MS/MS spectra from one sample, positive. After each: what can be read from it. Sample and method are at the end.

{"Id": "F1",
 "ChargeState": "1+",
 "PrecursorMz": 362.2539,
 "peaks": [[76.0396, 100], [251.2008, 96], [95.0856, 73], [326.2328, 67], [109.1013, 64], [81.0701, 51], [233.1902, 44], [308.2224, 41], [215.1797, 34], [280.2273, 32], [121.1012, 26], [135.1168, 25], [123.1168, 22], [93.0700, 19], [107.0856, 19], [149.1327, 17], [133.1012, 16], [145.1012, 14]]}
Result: Ion C18H36NO6+, likely [M+H]+ of C18H35NO6; structure open. Retention time: 329 s.
Structure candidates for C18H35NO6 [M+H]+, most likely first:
  O=C(O)CNC(=O)CCCCCCCC(O)C(O)CCCCCCO (in silico): 16%
  none of these: 84%
Peak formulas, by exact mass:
  m/z 76.0396 C2H6NO2+
  m/z 81.0701 C6H9+
  m/z 93.0700 C7H9+
  m/z 95.0856 C7H11+
  m/z 107.0856 C8H11+
  m/z 109.1013 C8H13+
  m/z 121.1012 C9H13+
  m/z 123.1168 C9H15+
  m/z 133.1012 C10H13+
  m/z 135.1168 C10H15+
  m/z 145.1012 C11H13+
  m/z 149.1327 C11H17+
  m/z 215.1797 C16H23+
  m/z 233.1902 C16H25O+
  m/z 251.2008 C16H27O2+
  m/z 280.2273 C17H30NO2+
  m/z 308.2224 C18H30NO3+
  m/z 326.2328 C18H32NO4+

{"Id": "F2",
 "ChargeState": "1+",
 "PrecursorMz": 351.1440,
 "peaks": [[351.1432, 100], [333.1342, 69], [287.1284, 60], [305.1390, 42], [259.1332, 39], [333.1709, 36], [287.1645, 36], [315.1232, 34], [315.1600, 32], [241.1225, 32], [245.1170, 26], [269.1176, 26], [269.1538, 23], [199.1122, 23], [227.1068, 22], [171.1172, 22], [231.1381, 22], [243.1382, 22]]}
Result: Ion C18H23O7+, likely [M+H]+ of C18H22O7; structure open. Retention time: 328 s.
Peak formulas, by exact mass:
  m/z 171.1172 C13H15+
  m/z 199.1122 C14H15O+
  m/z 227.1068 C15H15O2+
  m/z 231.1381 C15H19O2+
  m/z 241.1225 C16H17O2+
  m/z 243.1382 C16H19O2+
  m/z 245.1170 C15H17O3+
  m/z 259.1332 C16H19O3+
  m/z 269.1176 C17H17O3+
  m/z 287.1284 C17H19O4+
  m/z 305.1390 C17H21O5+
  m/z 315.1232 C18H19O5+
  m/z 333.1342 C18H21O6+
  m/z 351.1432 C18H23O7+ precursor

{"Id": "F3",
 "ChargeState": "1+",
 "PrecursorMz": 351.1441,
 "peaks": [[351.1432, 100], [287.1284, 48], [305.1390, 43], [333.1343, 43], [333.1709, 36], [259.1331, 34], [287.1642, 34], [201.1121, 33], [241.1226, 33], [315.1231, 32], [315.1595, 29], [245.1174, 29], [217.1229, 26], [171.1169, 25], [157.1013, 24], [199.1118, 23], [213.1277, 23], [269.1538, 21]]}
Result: Ion C18H23O7+, likely [M+H]+ of C18H22O7; structure open. Retention time: 335 s.
Peak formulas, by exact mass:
  m/z 157.1013 C12H13+
  m/z 171.1169 C13H15+
  m/z 199.1118 C14H15O+
  m/z 201.1121 C10H17O4+
  m/z 213.1277 C15H17O+
  m/z 217.1229 C14H17O2+
  m/z 241.1226 C16H17O2+
  m/z 245.1174 C15H17O3+
  m/z 259.1331 C16H19O3+
  m/z 287.1284 C17H19O4+
  m/z 305.1390 C17H21O5+
  m/z 315.1231 C18H19O5+
  m/z 333.1343 C18H21O6+
  m/z 351.1432 C18H23O7+ precursor

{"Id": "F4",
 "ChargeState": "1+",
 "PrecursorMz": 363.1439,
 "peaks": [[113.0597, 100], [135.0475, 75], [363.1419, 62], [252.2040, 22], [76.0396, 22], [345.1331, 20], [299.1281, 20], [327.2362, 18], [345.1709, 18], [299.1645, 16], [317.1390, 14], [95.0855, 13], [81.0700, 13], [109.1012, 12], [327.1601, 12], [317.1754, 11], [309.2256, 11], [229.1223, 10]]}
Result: Ion C19H23O7+, likely [M+H]+ of C19H22O7; structure open. Retention time: 331 s.
Peak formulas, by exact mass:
  m/z 81.0700 C6H9+
  m/z 95.0855 C7H11+
  m/z 109.1012 C8H13+
  m/z 113.0597 C6H9O2+
  m/z 229.1223 C15H17O2+
  m/z 299.1281 C18H19O4+
  m/z 317.1390 C18H21O5+
  m/z 345.1331 C19H21O6+
  m/z 363.1419 C19H23O7+ precursor

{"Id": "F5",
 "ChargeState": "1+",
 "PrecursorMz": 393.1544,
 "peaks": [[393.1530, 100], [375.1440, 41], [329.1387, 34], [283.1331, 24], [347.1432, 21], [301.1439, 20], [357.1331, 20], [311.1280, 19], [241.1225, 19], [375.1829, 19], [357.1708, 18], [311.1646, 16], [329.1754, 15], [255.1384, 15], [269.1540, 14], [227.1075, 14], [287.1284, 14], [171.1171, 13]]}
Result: Ion formula C20H25O8+; adduct and structure open. Retention time: 335 s.
Peak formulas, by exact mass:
  m/z 171.1171 C13H15+
  m/z 227.1075 C15H15O2+
  m/z 241.1225 C16H17O2+
  m/z 255.1384 C17H19O2+
  m/z 269.1540 C18H21O2+
  m/z 283.1331 C18H19O3+
  m/z 287.1284 C17H19O4+
  m/z 301.1439 C18H21O4+
  m/z 311.1280 C19H19O4+
  m/z 329.1387 C19H21O5+
  m/z 357.1331 C20H21O6+
  m/z 375.1440 C20H23O7+
  m/z 393.1530 C20H25O8+ precursor

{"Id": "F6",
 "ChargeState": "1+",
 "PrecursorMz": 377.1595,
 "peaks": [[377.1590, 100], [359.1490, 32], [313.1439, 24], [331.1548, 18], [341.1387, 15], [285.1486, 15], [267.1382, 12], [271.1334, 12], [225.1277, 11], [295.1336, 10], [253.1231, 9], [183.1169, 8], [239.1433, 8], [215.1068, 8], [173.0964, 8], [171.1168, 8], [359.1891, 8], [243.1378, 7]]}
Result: Ion formula C20H25O7+; adduct and structure open. Retention time: 330 s.
Peak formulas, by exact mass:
  m/z 171.1168 C13H15+
  m/z 173.0964 C12H13O+
  m/z 183.1169 C14H15+
  m/z 215.1068 C14H15O2+
  m/z 225.1277 C16H17O+
  m/z 239.1433 C17H19O+
  m/z 243.1378 C16H19O2+
  m/z 253.1231 C17H17O2+
  m/z 267.1382 C18H19O2+
  m/z 271.1334 C17H19O3+
  m/z 285.1486 C18H21O3+
  m/z 295.1336 C19H19O3+
  m/z 313.1439 C19H21O4+
  m/z 331.1548 C19H23O5+
  m/z 341.1387 C20H21O5+
  m/z 359.1490 C20H23O6+
  m/z 377.1590 C20H25O7+ precursor

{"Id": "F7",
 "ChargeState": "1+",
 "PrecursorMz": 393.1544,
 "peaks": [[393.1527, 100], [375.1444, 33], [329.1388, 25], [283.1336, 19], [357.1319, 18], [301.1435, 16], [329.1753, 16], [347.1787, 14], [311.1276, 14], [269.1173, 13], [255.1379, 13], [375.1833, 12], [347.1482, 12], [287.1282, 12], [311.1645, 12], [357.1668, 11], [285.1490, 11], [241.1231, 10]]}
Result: Ion formula C20H25O8+; adduct and structure open. Retention time: 328 s.
Peak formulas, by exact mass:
  m/z 241.1231 C16H17O2+
  m/z 255.1379 C17H19O2+
  m/z 269.1173 C17H17O3+
  m/z 283.1336 C18H19O3+
  m/z 285.1490 C18H21O3+
  m/z 287.1282 C17H19O4+
  m/z 301.1435 C18H21O4+
  m/z 311.1276 C19H19O4+
  m/z 329.1388 C19H21O5+
  m/z 347.1482 C19H23O6+
  m/z 375.1444 C20H23O7+
  m/z 393.1527 C20H25O8+ precursor

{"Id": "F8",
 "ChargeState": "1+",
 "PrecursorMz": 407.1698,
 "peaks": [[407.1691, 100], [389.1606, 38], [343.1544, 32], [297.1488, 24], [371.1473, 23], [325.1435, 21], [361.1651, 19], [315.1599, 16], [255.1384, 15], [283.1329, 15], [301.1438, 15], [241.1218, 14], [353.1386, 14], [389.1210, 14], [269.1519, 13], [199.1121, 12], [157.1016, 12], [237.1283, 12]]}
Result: Ion C21H27O8+, likely [M+H]+ of C21H26O8; structure open. Retention time: 330 s.
Peak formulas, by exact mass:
  m/z 157.1016 C12H13+
  m/z 199.1121 C14H15O+
  m/z 237.1283 C17H17O+
  m/z 241.1218 C16H17O2+
  m/z 255.1384 C17H19O2+
  m/z 283.1329 C18H19O3+
  m/z 297.1488 C19H21O3+
  m/z 301.1438 C18H21O4+
  m/z 315.1599 C19H23O4+
  m/z 325.1435 C20H21O4+
  m/z 343.1544 C20H23O5+
  m/z 353.1386 C21H21O5+
  m/z 361.1651 C20H25O6+
  m/z 389.1606 C21H25O7+
  m/z 407.1691 C21H27O8+ precursor

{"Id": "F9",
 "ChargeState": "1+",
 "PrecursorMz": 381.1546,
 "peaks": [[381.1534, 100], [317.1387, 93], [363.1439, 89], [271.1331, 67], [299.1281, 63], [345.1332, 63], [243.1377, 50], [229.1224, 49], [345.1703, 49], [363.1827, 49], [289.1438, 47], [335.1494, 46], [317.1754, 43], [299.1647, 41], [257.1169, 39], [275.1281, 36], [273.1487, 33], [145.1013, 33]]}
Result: Ion formula C19H25O8+; adduct and structure open. Retention time: 333 s.
Peak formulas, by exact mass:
  m/z 145.1013 C11H13+
  m/z 229.1224 C15H17O2+
  m/z 243.1377 C16H19O2+
  m/z 257.1169 C16H17O3+
  m/z 271.1331 C17H19O3+
  m/z 273.1487 C17H21O3+
  m/z 275.1281 C16H19O4+
  m/z 289.1438 C17H21O4+
  m/z 299.1281 C18H19O4+
  m/z 317.1387 C18H21O5+
  m/z 335.1494 C18H23O6+
  m/z 345.1332 C19H21O6+
  m/z 363.1439 C19H23O7+
  m/z 381.1534 C19H25O8+ precursor

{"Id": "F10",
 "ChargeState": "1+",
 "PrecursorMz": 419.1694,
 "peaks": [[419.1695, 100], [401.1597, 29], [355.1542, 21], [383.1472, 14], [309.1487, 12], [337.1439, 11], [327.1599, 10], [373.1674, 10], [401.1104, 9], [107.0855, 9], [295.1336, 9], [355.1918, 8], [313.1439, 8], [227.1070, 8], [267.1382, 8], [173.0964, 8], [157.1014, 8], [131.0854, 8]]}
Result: Ion formula C22H27O8+; adduct and structure open. Retention time: 328 s.
Peak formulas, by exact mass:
  m/z 107.0855 C8H11+
  m/z 131.0854 C10H11+
  m/z 157.1014 C12H13+
  m/z 173.0964 C12H13O+
  m/z 227.1070 C15H15O2+
  m/z 267.1382 C18H19O2+
  m/z 295.1336 C19H19O3+
  m/z 309.1487 C20H21O3+
  m/z 313.1439 C19H21O4+
  m/z 327.1599 C20H23O4+
  m/z 337.1439 C21H21O4+
  m/z 355.1542 C21H23O5+
  m/z 401.1597 C22H25O7+
  m/z 419.1695 C22H27O8+ precursor

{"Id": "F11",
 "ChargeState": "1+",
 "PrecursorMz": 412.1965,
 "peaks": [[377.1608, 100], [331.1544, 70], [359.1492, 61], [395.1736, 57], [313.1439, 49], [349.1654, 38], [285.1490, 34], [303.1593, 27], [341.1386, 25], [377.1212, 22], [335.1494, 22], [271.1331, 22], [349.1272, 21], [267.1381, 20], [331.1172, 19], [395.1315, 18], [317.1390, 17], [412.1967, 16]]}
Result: Ion C20H30NO8+, likely [M+NH4]+ of C20H26O8; structure open. Retention time: 331 s.
Peak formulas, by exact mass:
  m/z 267.1381 C18H19O2+
  m/z 271.1331 C17H19O3+
  m/z 285.1490 C18H21O3+
  m/z 303.1593 C18H23O4+
  m/z 313.1439 C19H21O4+
  m/z 317.1390 C18H21O5+
  m/z 331.1172 C18H19O6+
  m/z 331.1544 C19H23O5+
  m/z 335.1494 C18H23O6+
  m/z 341.1386 C20H21O5+
  m/z 349.1654 C19H25O6+
  m/z 359.1492 C20H23O6+
  m/z 377.1608 C20H25O7+
  m/z 412.1967 C20H30NO8+ precursor

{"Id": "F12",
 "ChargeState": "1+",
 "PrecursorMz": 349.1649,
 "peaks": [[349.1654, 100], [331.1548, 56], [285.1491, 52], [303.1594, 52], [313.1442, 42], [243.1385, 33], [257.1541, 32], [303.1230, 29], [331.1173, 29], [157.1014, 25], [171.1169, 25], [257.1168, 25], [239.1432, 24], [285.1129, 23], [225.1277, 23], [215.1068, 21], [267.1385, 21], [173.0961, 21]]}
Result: Ion formula C19H25O6+; adduct and structure open. Retention time: 331 s.
Peak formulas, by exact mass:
  m/z 157.1014 C12H13+
  m/z 171.1169 C13H15+
  m/z 173.0961 C12H13O+
  m/z 215.1068 C14H15O2+
  m/z 225.1277 C16H17O+
  m/z 239.1432 C17H19O+
  m/z 243.1385 C16H19O2+
  m/z 257.1168 C16H17O3+
  m/z 257.1541 C17H21O2+
  m/z 267.1385 C18H19O2+
  m/z 285.1129 C17H17O4+
  m/z 285.1491 C18H21O3+
  m/z 303.1230 C17H19O5+
  m/z 303.1594 C18H23O4+
  m/z 313.1442 C19H21O4+
  m/z 331.1548 C19H23O5+
  m/z 349.1654 C19H25O6+ precursor

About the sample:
Source given for the study: environmental samples
Instrument: Q Exactive
Study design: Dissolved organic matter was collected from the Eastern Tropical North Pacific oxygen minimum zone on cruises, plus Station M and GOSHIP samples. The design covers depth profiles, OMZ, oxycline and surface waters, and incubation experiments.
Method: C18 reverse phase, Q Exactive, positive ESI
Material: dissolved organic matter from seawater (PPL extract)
Extract: solid phase extraction (PPL), methanol
Data set: Lab ETNP 2017 and 2018
